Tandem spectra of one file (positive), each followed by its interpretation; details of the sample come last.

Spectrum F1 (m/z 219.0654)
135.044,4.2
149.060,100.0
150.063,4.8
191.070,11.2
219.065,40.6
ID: Ion formula C12H11O4+; adduct and structure open. RT = 3.6 min.
Fragment ions: 219.065 precursor; 191.070 C11H11O3+; 149.060 C9H9O2+; 135.044 C8H7O2+

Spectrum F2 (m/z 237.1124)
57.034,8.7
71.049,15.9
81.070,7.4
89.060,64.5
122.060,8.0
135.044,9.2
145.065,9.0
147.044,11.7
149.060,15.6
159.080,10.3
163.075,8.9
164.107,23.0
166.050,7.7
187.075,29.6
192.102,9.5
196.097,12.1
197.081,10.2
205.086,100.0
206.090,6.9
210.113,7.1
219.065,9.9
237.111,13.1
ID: C13H17O4+; most likely C13H16O4 as [M+H]+. No structure assigned. RT = 3.6 min.
Fragment ions: 237.111 precursor; 205.086 C12H13O3+; 197.081 C10H13O4+; 187.075 C12H11O2+; 163.075 C10H11O2+; 159.080 C11H11O+; 149.060 C9H9O2+; 147.044 C9H7O2+; 145.065 C10H9O+; 135.044 C8H7O2+; 89.060 C4H9O2+; 81.070 C6H9+; 71.049 C4H7O+; 57.034 C3H5O+

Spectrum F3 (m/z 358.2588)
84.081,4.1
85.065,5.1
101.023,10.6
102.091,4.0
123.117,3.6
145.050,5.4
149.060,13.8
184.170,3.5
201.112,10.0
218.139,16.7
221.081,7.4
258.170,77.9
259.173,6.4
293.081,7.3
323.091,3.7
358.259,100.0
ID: C19H36NO5+; most likely C19H35NO5 as [M+H]+. No structure assigned. RT = 3.7 min.
Fragment ions: 358.259 precursor; 258.170 C13H24NO4+; 218.139 C10H20NO4+; 201.112 C10H17O4+; 184.170 C11H22NO+; 149.060 C9H9O2+; 145.050 C6H9O4+; 123.117 C9H15+; 102.091 C5H12NO+; 101.023 C4H5O3+; 85.065 C5H9O+; 84.081 C5H10N+
Chance of each structure for C19H35NO5 [M+H]+: CCCCOC(=O)CCC(=O)OCCN1C(C)(C)CC(O)CC1(C)C (in silico), p=0.20; CC(C)COC(=O)CCC(=O)OCCN1C(C)(C)CC(O)CC1(C)C (in silico), p=0.03; none of these, p=0.77

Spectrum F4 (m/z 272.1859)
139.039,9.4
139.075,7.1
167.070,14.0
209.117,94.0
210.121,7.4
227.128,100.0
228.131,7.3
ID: C14H26NO4+; most likely C14H22O4 as [M+NH4]+. No structure assigned. RT = 3.6 min.
Fragment ions: 227.128 C12H19O4+; 209.117 C12H17O3+; 139.075 C8H11O2+; 139.039 C7H7O3+

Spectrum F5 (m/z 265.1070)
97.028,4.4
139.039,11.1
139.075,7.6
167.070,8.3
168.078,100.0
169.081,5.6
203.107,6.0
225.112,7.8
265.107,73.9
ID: Ion formula C14H17O5+; adduct and structure open. Class: Pyrans. RT = 3.7 min.
Fragment ions: 265.107 precursor; 203.107 C13H15O2+; 168.078 C9H12O3+•; 167.070 C9H11O3+; 139.075 C8H11O2+; 139.039 C7H7O3+; 97.028 C5H5O2+

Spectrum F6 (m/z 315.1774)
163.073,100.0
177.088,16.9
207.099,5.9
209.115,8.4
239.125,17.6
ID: Ion formula C12H23N6O4+; adduct and structure open. This ion alone may not settle the call. RT = 3.8 min.
Fragment ions: 239.125 C9H15N6O2+; 209.115 C8H13N6O+; 163.073 C6H7N6+

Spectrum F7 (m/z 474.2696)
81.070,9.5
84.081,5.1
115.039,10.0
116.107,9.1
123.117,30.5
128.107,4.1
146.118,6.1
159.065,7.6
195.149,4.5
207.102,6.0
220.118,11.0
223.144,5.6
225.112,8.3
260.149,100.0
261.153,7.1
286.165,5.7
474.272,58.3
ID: C23H40NO9+; most likely C23H39NO9 as [M+H]+. No structure assigned. Class: Carboxylic acids and derivatives. RT = 3.7 min.
Fragment ions: 474.272 precursor; 286.165 C14H24NO5+; 260.149 C12H22NO5+; 225.112 C12H17O4+; 220.118 C9H18NO5+; 207.102 C12H15O3+; 159.065 C7H11O4+; 146.118 C7H16NO2+; 128.107 C7H14NO+; 123.117 C9H15+; 116.107 C6H14NO+; 115.039 C5H7O3+; 84.081 C5H10N+; 81.070 C6H9+
Chance of each structure for C23H39NO9 [M+H]+: COC(=O)CCC(=O)OCCOCCN1C(C)(C)CC(OC(=O)CCC(=O)OC)CC1(C)C (in silico), p=0.22; none of these, p=0.78

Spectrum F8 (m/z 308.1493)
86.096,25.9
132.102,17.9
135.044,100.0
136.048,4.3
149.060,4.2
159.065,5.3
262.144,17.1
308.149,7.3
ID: C16H22NO5+; most likely C16H21NO5 as [M+H]+. No structure assigned. RT = 3.7 min.
Fragment ions: 308.149 precursor; 262.144 C15H20NO3+; 159.065 C7H11O4+; 149.060 C9H9O2+; 135.044 C8H7O2+; 132.102 C6H14NO2+; 86.096 C5H12N+

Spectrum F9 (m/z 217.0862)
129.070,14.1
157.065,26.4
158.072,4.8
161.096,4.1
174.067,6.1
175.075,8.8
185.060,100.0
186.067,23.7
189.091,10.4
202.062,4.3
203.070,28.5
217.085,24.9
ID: Ion formula C13H13O3+; adduct and structure open. RT = 3.7 min.
Fragment ions: 217.085 precursor; 203.070 C12H11O3+; 189.091 C12H13O2+; 186.067 C12H10O2+•; 185.060 C12H9O2+; 175.075 C11H11O2+; 161.096 C11H13O+; 157.065 C11H9O+; 129.070 C10H9+

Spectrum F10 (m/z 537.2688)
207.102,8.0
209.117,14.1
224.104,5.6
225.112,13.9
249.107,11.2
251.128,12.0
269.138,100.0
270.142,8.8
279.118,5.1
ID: Ion formula C28H41O10+; adduct and structure open. Class: Pyrans. RT = 3.6 min.
Fragment ions: 279.118 C22H15+; 269.138 C14H21O5+; 251.128 C14H19O4+; 225.112 C12H17O4+; 209.117 C12H17O3+; 207.102 C12H15O3+

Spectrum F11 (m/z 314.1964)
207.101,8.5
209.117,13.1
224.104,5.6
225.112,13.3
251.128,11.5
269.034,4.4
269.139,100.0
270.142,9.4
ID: Ion formula C16H28NO5+; adduct and structure open. RT = 3.6 min.
Fragment ions: 269.139 C14H21O5+; 251.128 C14H19O4+; 225.112 C12H17O4+; 209.117 C12H17O3+

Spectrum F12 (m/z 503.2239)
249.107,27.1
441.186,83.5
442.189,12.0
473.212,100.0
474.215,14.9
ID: Not annotated. RT = 3.6 min

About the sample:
Species: Alternaria
Mass spectrometer: Q Exactive
Extract: ethyl acetate
Time: 3 weeks
Material: fungal culture extract
Method: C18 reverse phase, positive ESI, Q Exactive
Title: Chemical and Genetic Fungal Diversity
Keywords: LCMS, ALTERNARIA
MassIVE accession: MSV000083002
